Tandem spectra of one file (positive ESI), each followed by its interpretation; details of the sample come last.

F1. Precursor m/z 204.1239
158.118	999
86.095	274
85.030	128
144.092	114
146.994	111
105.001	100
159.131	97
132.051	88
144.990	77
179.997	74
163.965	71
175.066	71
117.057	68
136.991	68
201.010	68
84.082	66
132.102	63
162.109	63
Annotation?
Composition C9H18NO4+; not identified further. Class: Carboxylic acids and derivatives. (p = 0.99). Retention time: 144 s.
Annotated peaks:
  158.118 C8H16NO2+ (CH2O2 lost)
  132.102 C6H14NO2+ (C3H4O2 lost)
  117.057 C5H9O3+ (C4H9NO lost)
  86.095 C5H12N+ (C4H6O4 lost)
  85.030 C4H5O2+ (C5H13NO2 lost)
  84.082 C5H10N+ (C4H8O4 lost)

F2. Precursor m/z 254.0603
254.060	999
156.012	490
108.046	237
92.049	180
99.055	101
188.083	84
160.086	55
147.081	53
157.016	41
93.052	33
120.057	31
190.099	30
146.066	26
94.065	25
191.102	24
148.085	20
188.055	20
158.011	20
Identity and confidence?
C10H12N3O3S+; most likely C10H11N3O3S as [M+H]+. No structure assigned. (p = 0.95). Retention time: 160 s.
Annotated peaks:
  254.060 C10H12N3O3S+ precursor
  190.099 C10H12N3O+ (O2S lost)
  188.083 C10H10N3O+ (H2O2S lost)
  156.012 C6H6NO2S+ (C4H6N2O lost)
  120.057 C6H6N3+ (C4H6O3S lost)
  108.046 C6H6NO+ (C4H6N2O2S lost)
  99.055 C4H7N2O+ (C6H5NO2S lost)
  94.065 C6H8N+ (C4H4N2O3S lost)
  92.049 C6H6N+ (C4H6N2O3S lost)

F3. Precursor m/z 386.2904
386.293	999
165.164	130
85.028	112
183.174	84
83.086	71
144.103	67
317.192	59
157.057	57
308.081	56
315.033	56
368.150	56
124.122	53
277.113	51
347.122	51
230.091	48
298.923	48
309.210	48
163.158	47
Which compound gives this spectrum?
acylcarnitine; CAR 14:1;O; C21H39NO5; [M+H]+. Retention time: 287 s.
Annotated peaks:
  386.293 C21H40NO5+ precursor
  309.210 C18H29O4+ (C3H11NO lost)
  183.174 C12H23O+
  165.164 C12H21+
  144.103 C7H14NO2+
  85.028 C4H5O2+
  83.086 C6H11+

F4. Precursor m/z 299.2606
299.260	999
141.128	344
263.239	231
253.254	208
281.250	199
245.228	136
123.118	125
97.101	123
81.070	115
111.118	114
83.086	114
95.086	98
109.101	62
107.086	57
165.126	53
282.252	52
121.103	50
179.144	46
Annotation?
Level 3: related to FA 18:2, with +H2O (+18.0106 Da). That gives C18H35O3+. The link is tentative. Retention time: 390 s.
Annotated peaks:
  299.260 C18H35O3+ precursor
  281.250 C18H33O2+ (H2O lost)
  263.239 C18H31O+ (2 H2O lost)
  245.228 C18H29+ (3 H2O lost)
  141.128 C9H17O+ (C9H18O2 lost)
  123.118 C9H15+ (C9H20O3 lost)
  121.103 C9H13+ (C9H22O3 lost)
  111.118 C8H15+ (C10H20O3 lost)
  109.101 C8H13+ (C10H22O3 lost)
  107.086 C8H11+ (C10H24O3 lost)
  97.101 C7H13+
  95.086 C7H11+
  83.086 C6H11+
  81.070 C6H9+

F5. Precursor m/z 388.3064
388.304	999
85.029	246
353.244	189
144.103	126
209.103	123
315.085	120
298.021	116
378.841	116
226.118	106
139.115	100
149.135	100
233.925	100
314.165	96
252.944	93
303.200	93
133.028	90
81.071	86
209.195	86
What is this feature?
Fragments are those of a acylcarnitine. Mass fits CAR 14:0;O, C21H41NO5, as [M+H]+. Retention time: 269 s.
Annotated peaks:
  388.304 C21H42NO5+ precursor
  149.135 C11H17+
  144.103 C7H14NO2+
  133.028 C8H5O2+
  85.029 C4H5O2+
  81.071 C6H9+

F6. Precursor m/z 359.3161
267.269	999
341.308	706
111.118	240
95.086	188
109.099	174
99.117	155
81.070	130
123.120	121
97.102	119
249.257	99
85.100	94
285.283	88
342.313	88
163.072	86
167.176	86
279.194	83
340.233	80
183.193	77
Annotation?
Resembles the [M+H]+ spectrum of Ceratodictyol (CCCCCCCCCCC(O)C=CCCCOCC(O)CO, m/z 331.2843); the precursor differs by +C2H4. Likely C21H42O4, observed as [M+H]+. The link is tentative. Retention time: 459 s.
Annotated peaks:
  341.308 C21H41O3+ (H2O lost)
  285.283 C18H37O2+ (C3H6O2 lost)
  267.269 C18H35O+ (C3H8O3 lost)
  249.257 C18H33+ (C3H10O4 lost)
  111.118 C8H15+
  99.117 C7H15+
  97.102 C7H13+
  95.086 C7H11+
  81.070 C6H9+

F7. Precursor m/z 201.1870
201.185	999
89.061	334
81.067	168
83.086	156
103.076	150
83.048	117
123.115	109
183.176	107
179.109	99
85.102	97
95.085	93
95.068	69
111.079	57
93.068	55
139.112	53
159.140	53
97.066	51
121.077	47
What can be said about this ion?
Composition C12H25O2+; not identified further. Class: Fatty Acyls. (p = 0.92). Retention time: 368 s.
Annotated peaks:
  201.185 C12H25O2+ precursor
  183.176 C12H23O+ (H2O lost)
  159.140 C9H19O2+ (C3H6 lost)
  139.112 C9H15O+ (C3H10O lost)
  103.076 C5H11O2+ (C7H14 lost)
  97.066 C6H9O+ (C6H16O lost)
  95.085 C7H11+ (C5H14O2 lost)
  85.102 C6H13+ (C6H12O2 lost)
  83.086 C6H11+ (C6H14O2 lost)

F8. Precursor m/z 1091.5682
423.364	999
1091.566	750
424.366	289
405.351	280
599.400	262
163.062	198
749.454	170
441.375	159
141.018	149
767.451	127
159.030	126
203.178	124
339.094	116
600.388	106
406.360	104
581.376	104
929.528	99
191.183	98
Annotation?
C53H87O23+; most likely C53H86O23 as [M+H]+. No structure assigned. (p = 0.91). Retention time: 230 s.
Candidates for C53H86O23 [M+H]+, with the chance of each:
  CC1(C)CC(OC2OCC(O)C(O)C2O)C2(C)CCC3(C)C(=CCC4C5(C)CCC(OC6OC(C(=O)O)C(O)C(O)C6OC6OC(CO)C(O)C(O)C6OC6OC(CO)C(O)C(O)C6O)C(C)(CO)C5CCC43C)C2C1 (in silico) (9%)
  CC1(C)CC2C3=CCC4C5(C)CCC(OC6OC(C(=O)O)C(O)C(O)C6OC6OC(CO)C(O)C(O)C6OC6OC(CO)C(O)C(O)C6O)C(C)(CO)C5CCC4(C)C3(C)CCC2(C)CC1OC1OCC(O)C(O)C1O (8%)
  something else (83%)
Annotated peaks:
  1091.566 C53H87O23+ precursor
  767.451 C37H67O16+
  441.375 C30H49O2+
  423.364 C30H47O+
  405.351 C30H45+
  339.094 C12H19O11+
  191.183 C14H23+
  163.062 C6H11O5+
  159.030 C6H7O5+
  141.018 C6H5O4+

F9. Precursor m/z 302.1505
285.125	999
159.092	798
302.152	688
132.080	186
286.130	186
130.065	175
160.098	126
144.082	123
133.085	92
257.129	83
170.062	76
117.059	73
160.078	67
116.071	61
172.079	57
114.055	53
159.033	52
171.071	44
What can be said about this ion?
Level 3: C16H19N3O3 | [M+H]+ | trp-pro or isomer | C1CCN(C(=O)C(N)Cc2c[nH]c3ccccc23)C1C(=O)O. (Carboxylic acids and derivatives). Retention time: 140 s.
Annotated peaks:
  302.152 C16H20N3O3+ precursor
  285.125 C16H17N2O3+ (NH3 lost)
  257.129 C15H17N2O2+ (CH3NO lost)
  170.062 C11H8NO+ (C5H12N2O2 lost)
  159.092 C10H11N2+ (C6H9NO3 lost)
  144.082 C10H10N+ (C6H10N2O3 lost)
  132.080 C9H10N+ (C7H10N2O3 lost)

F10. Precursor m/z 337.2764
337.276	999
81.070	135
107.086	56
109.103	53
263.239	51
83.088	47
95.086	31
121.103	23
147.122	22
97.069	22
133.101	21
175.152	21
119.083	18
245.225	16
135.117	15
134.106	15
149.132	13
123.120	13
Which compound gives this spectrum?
Composition C21H37O3+; not identified further. (p = 0.97). Retention time: 400 s.
Annotated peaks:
  337.276 C21H37O3+ precursor
  263.239 C18H31O+ (C3H6O2 lost)
  245.225 C18H29+ (C3H8O3 lost)
  149.132 C11H17+ (C10H20O3 lost)
  135.117 C10H15+
  133.101 C10H13+
  121.103 C9H13+
  109.103 C8H13+
  107.086 C8H11+
  95.086 C7H11+
  83.088 C6H11+
  81.070 C6H9+

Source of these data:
Species: Homo sapiens
Acquired on: impact
Preparation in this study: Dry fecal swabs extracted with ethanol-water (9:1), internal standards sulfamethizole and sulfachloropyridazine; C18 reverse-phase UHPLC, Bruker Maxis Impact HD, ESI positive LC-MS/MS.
Sample: clinical group: healthy; time: day 12; material: feces; extract: ethanol-water (9:1); method: C18 reverse phase, ESI positive, Maxis Impact HD
Data set: Malawi Legume Study
